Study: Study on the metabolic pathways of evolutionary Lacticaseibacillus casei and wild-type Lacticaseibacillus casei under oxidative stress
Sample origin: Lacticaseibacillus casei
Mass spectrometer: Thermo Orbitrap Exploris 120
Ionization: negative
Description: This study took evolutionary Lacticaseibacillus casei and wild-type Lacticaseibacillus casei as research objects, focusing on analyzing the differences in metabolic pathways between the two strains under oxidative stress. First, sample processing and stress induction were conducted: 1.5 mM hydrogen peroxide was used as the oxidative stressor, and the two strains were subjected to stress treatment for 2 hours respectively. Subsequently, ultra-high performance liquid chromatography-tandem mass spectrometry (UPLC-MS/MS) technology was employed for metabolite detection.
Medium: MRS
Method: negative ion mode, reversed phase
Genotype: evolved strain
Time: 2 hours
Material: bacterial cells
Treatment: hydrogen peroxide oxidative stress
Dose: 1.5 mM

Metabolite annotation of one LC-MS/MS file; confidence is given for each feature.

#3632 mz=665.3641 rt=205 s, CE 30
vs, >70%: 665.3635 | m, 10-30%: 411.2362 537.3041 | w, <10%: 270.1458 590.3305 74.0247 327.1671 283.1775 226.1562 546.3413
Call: Likely formula C30H50N8O9 ([M-H]-, ion C30H49N8O9-). Likely class: Polypeptides. Estimated probability 0.93.
Peak formulas, by exact mass: 665.3635 = precursor; 590.3305 = C28H44N7O7- loss of C2H5NO2; 537.3041 = C25H41N6O7-; 283.1775 = C13H23N4O3-; 270.1458 = C12H20N3O4-; 226.1562 = C11H20N3O2-; 74.0247 = C2H4NO2-

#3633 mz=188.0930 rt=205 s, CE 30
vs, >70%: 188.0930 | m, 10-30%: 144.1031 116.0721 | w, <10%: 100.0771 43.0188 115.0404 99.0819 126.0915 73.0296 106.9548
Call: Ion formula C8H14NO4-; adduct and structure open. Likely class: Carboxylic acids and derivatives. Estimated probability 1.00.
Peak formulas, by exact mass: 188.0930 = precursor; 144.1031 = C7H14NO2- loss of CO2; 116.0721 = C5H10NO2- loss of C3H4O2; 115.0404 = C5H7O3- loss of C3H7NO; 100.0771 = C5H10NO- loss of C3H4O3; 99.0819 = C6H11O- loss of C2H3NO3; 73.0296 = C3H5O2-; 43.0188 = C2H3O-

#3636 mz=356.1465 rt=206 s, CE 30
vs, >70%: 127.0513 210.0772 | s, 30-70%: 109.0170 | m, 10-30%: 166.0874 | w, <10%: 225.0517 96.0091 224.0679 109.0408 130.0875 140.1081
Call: Likely formula C15H23N3O7 ([M-H]-, ion C15H22N3O7-). Estimated probability 0.93.
Peak formulas, by exact mass: 225.0517 = C9H9N2O5-; 224.0679 = C9H10N3O4-; 210.0772 = C10H12NO4-; 166.0874 = C9H12NO2-; 130.0875 = C6H12NO2-; 127.0513 = C5H7N2O2-; 109.0408 = C5H5N2O-; 109.0170 = C5H3NO2-•; 96.0091 = C4H2NO2-
Structure candidates for C15H23N3O7 [M-H]-, most likely first: 14% CCC(C)C(NC(=O)C(CC(=O)O)NC(=O)C1CCC(=O)N1)C(=O)O (in silico); 5% CC(C)CC(NC(=O)C(CC(=O)O)NC(=O)C1CCC(=O)N1)C(=O)O (in silico); 81% none of these

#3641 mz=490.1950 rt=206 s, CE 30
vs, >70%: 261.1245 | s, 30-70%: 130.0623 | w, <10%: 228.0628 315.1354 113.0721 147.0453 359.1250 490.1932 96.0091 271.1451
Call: Likely formula C22H29N5O8 ([M-H]-, ion C22H28N5O8-). Likely class: Polypeptides. Estimated probability 0.99.
Peak formulas, by exact mass: 490.1932 = precursor; 315.1354 = C17H19N2O4-; 261.1245 = C14H17N2O3-; 228.0628 = C8H10N3O5-; 147.0453 = C9H7O2-; 130.0623 = C4H8N3O2-; 113.0721 = C5H9N2O-
Structure candidates for C22H29N5O8 [M-H]-, most likely first: 17% NC(=O)CC(N)C(=O)NC(CC(=O)O)C(=O)N1CCCC1C(=O)NC(Cc1ccccc1)C(=O)O (in silico); 83% none of these

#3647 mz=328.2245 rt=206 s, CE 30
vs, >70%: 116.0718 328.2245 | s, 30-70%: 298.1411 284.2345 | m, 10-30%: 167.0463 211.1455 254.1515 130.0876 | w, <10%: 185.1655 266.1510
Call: Likely formula C16H31N3O4 ([M-H]-, ion C16H30N3O4-). Estimated probability 0.99.
Peak formulas, by exact mass: 328.2245 = precursor; 284.2345 = C15H30N3O2- loss of CO2; 266.1510 = C13H20N3O3- loss of C3H10O; 254.1515 = C12H20N3O3- loss of C4H10O; 211.1455 = C11H19N2O2-; 185.1655 = C10H21N2O-; 167.0463 = C7H7N2O3-; 130.0876 = C6H12NO2-; 116.0718 = C5H10NO2-

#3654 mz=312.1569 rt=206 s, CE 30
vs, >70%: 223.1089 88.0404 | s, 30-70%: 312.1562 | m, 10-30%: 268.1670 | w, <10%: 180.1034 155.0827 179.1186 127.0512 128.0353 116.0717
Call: Ion formula C14H22N3O5-; adduct and structure open. Possibly formed in the source. Estimated probability 0.99.
Peak formulas, by exact mass: 312.1562 = precursor; 268.1670 = C13H22N3O3- loss of CO2; 223.1089 = C11H15N2O3- loss of C3H7NO2; 180.1034 = C10H14NO2-; 179.1186 = C10H15N2O-; 155.0827 = C7H11N2O2-; 127.0512 = C5H7N2O2-; 88.0404 = C3H6NO2-

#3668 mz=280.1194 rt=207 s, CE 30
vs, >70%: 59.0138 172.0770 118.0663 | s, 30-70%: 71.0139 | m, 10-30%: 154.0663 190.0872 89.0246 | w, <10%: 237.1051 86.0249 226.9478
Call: Likely formula C14H19NO5 ([M-H]-, ion C14H18NO5-). Estimated probability 0.87.
Peak formulas, by exact mass: 190.0872 = C11H12NO2- loss of C3H6O3; 172.0770 = C11H10NO-; 154.0663 = C11H8N-; 118.0663 = C8H8N-; 89.0246 = C3H5O3-; 86.0249 = C3H4NO2-; 71.0139 = C3H3O2-; 59.0138 = C2H3O2-

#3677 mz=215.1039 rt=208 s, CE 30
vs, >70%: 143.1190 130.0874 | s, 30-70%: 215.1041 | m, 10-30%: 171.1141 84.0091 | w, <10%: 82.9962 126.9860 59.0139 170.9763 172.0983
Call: Likely formula C9H16N2O4 ([M-H]-, ion C9H15N2O4-). Likely class: Carboxylic acids and derivatives. Estimated probability 1.00.
Peak formulas, by exact mass: 215.1041 = precursor; 171.1141 = C8H15N2O2- loss of CO2; 143.1190 = C7H15N2O- loss of C2O3; 130.0874 = C6H12NO2- loss of C3H3NO2; 84.0091 = C3H2NO2-
Structure candidates for C9H16N2O4 [M-H]-, most likely first: 20% 2-[(2-formamidoacetyl)amino]-4-methylpentanoic acid, CC(C)CC(NC(=O)CNC=O)C(=O)O; 14% CCC(C)C(NC(=O)CNC=O)C(=O)O (in silico); 5% 2-[(2-formamidoacetyl)-methylamino]-3-methylbutanoic acid, CC(C)C(C(=O)O)N(C)C(=O)CNC=O; 61% none of these

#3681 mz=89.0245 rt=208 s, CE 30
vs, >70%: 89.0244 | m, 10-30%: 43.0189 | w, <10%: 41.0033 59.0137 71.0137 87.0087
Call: Ion formula C3H5O3-; adduct and structure open. Estimated probability 1.00.
Peak formulas, by exact mass: 89.0244 = precursor; 71.0137 = C3H3O2- loss of H2O; 59.0137 = C2H3O2- loss of CH2O; 43.0189 = C2H3O- loss of CH2O2; 41.0033 = C2HO- loss of CH4O2

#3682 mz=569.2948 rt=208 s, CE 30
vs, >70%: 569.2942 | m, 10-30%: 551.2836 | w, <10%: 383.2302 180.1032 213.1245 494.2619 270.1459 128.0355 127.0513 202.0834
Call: Likely formula C25H42N6O9 ([M-H]-, ion C25H41N6O9-). Likely class: Polypeptides. Estimated probability 0.98.
Peak formulas, by exact mass: 569.2942 = precursor; 551.2836 = C25H39N6O8- loss of H2O; 494.2619 = C23H36N5O7- loss of C2H5NO2; 383.2302 = C18H31N4O5-; 270.1459 = C12H20N3O4-; 213.1245 = C10H17N2O3-; 202.0834 = C7H12N3O4-; 180.1032 = C10H14NO2-; 128.0355 = C5H6NO3-; 127.0513 = C5H7N2O2-

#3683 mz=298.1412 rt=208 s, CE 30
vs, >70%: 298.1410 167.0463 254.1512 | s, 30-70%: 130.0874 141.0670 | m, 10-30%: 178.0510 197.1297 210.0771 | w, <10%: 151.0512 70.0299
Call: Ion formula C13H20N3O5-; adduct and structure open. Estimated probability 1.00.
Peak formulas, by exact mass: 298.1410 = precursor; 254.1512 = C12H20N3O3- loss of CO2; 210.0771 = C10H12NO4- loss of C3H8N2O; 197.1297 = C10H17N2O2-; 178.0510 = C9H8NO3-; 167.0463 = C7H7N2O3-; 151.0512 = C7H7N2O2-; 141.0670 = C6H9N2O2-; 130.0874 = C6H12NO2-; 70.0299 = C3H4NO-

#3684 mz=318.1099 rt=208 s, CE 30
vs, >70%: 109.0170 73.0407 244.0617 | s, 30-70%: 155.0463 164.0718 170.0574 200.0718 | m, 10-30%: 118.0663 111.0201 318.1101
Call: Likely formula C15H17N3O5 ([M-H]-, ion C15H16N3O5-). Likely class: Carboxylic acids and derivatives. Estimated probability 0.92.
Peak formulas, by exact mass: 318.1101 = precursor; 244.0617 = C13H10NO4- loss of C2H6N2O; 200.0718 = C12H10NO2-; 170.0574 = C6H8N3O3-; 164.0718 = C9H10NO2-; 155.0463 = C6H7N2O3-; 118.0663 = C8H8N-; 109.0170 = C5H3NO2-•; 73.0407 = C2H5N2O-
Structure candidates for C15H17N3O5 [M-H]-, most likely first: 13% O=C(CC1NC(=O)CNC1=O)NC(Cc1ccccc1)C(=O)O (in silico); 87% none of these

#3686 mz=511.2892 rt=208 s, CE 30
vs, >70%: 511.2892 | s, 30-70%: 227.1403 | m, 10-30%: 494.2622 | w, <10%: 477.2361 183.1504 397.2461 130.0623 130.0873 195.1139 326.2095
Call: Likely formula C23H40N6O7 ([M-H]-, ion C23H39N6O7-). Estimated probability 0.99.
Peak formulas, by exact mass: 511.2892 = precursor; 494.2622 = C23H36N5O7- loss of NH3; 397.2461 = C19H33N4O5-; 326.2095 = C16H28N3O4-; 227.1403 = C11H19N2O3-; 195.1139 = C10H15N2O2-; 183.1504 = C10H19N2O-; 130.0873 = C6H12NO2-; 130.0623 = C4H8N3O2-

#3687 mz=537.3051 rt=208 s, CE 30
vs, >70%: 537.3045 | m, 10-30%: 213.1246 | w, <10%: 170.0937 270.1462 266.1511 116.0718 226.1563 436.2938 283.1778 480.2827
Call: Ion formula C25H41N6O7-; adduct and structure open. Likely class: Polypeptides. Estimated probability 1.00.
Peak formulas, by exact mass: 537.3045 = precursor; 480.2827 = C23H38N5O6- loss of C2H3NO; 436.2938 = C22H38N5O4-; 283.1778 = C13H23N4O3-; 270.1462 = C12H20N3O4-; 266.1511 = C13H20N3O3-; 226.1563 = C11H20N3O2-; 213.1246 = C10H17N2O3-; 170.0937 = C7H12N3O2-; 116.0718 = C5H10NO2-

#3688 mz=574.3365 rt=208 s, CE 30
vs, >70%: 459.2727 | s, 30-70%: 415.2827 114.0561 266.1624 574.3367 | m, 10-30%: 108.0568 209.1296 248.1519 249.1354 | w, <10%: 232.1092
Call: Ion formula C28H44N7O6-; adduct and structure open. Likely class: Polypeptides. Estimated probability 1.00.
Peak formulas, by exact mass: 574.3367 = precursor; 459.2727 = C23H35N6O4-; 266.1624 = C12H20N5O2-; 248.1519 = C12H18N5O-; 232.1092 = C12H14N3O2-; 209.1296 = C11H17N2O2-; 114.0561 = C5H8NO2-; 108.0568 = C5H6N3-

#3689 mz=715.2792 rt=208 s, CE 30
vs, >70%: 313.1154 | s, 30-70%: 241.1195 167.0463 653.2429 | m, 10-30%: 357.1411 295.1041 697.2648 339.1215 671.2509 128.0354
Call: Likely formula C29H44N6O15 ([M-H]-, ion C29H43N6O15-). Estimated probability 0.94.
Peak formulas, by exact mass: 653.2429 = C27H37N6O13- loss of C2H6O2; 339.1215 = C16H15N6O3-; 313.1154 = C12H17N4O6-; 241.1195 = C11H17N2O4-; 167.0463 = C7H7N2O3-; 128.0354 = C5H6NO3-

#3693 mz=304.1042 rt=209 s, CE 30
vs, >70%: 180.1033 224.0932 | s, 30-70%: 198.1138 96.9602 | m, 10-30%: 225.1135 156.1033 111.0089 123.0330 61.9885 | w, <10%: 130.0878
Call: Ion formula C12H18NO8-; adduct and structure open. Likely class: Carboxylic acids and derivatives. Estimated probability 1.00.
Peak formulas, by exact mass: 224.0932 = C11H14NO4- loss of CH4O4; 198.1138 = C10H16NO3-; 180.1033 = C10H14NO2-; 156.1033 = C8H14NO2-; 130.0878 = C6H12NO2-; 123.0330 = C6H5NO2-•; 111.0089 = C5H3O3-

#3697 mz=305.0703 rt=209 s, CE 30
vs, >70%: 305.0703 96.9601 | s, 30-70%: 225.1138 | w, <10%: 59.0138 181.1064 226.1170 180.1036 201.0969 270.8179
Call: Likely formula C12H18O7S ([M-H]-, ion C12H17O7S-). Estimated probability 0.99.
Peak formulas, by exact mass: 305.0703 = precursor; 225.1138 = C12H17O4- loss of SO3; 96.9601 = HO4S-; 59.0138 = C2H3O2-
Structure candidates for C12H18O7S [M-H]-, most likely first: 30% Sulfo jasmonate, O=C(O)CC1CCC(=O)C1CC=CCCOS(=O)(=O)O; 7% CC(C=CCC1C(=O)CCC1CC(=O)O)OS(=O)(=O)O; 63% none of these

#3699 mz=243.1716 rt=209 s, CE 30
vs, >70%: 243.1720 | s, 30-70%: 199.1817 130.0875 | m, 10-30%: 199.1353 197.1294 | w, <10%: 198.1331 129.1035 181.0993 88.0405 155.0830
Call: Likely formula C12H24N2O3 ([M-H]-, ion C12H23N2O3-). Likely class: Carboxylic acids and derivatives. Estimated probability 1.00.
Peak formulas, by exact mass: 243.1720 = precursor; 199.1817 = C11H23N2O- loss of CO2; 197.1294 = C10H17N2O2- loss of C2H6O; 181.0993 = C9H13N2O2- loss of C3H10O; 155.0830 = C7H11N2O2- loss of C5H12O; 130.0875 = C6H12NO2-; 129.1035 = C6H13N2O-; 88.0405 = C3H6NO2-

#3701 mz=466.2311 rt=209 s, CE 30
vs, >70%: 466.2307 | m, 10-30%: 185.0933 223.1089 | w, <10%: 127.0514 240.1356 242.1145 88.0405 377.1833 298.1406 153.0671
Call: Ion formula C21H32N5O7-; adduct and structure open. Likely class: Polypeptides. Estimated probability 1.00.
Peak formulas, by exact mass: 466.2307 = precursor; 377.1833 = C18H25N4O5- loss of C3H7NO2; 298.1406 = C13H20N3O5-; 242.1145 = C10H16N3O4-; 240.1356 = C11H18N3O3-; 223.1089 = C11H15N2O3-; 185.0933 = C8H13N2O3-; 153.0671 = C7H9N2O2-; 127.0514 = C5H7N2O2-; 88.0405 = C3H6NO2-
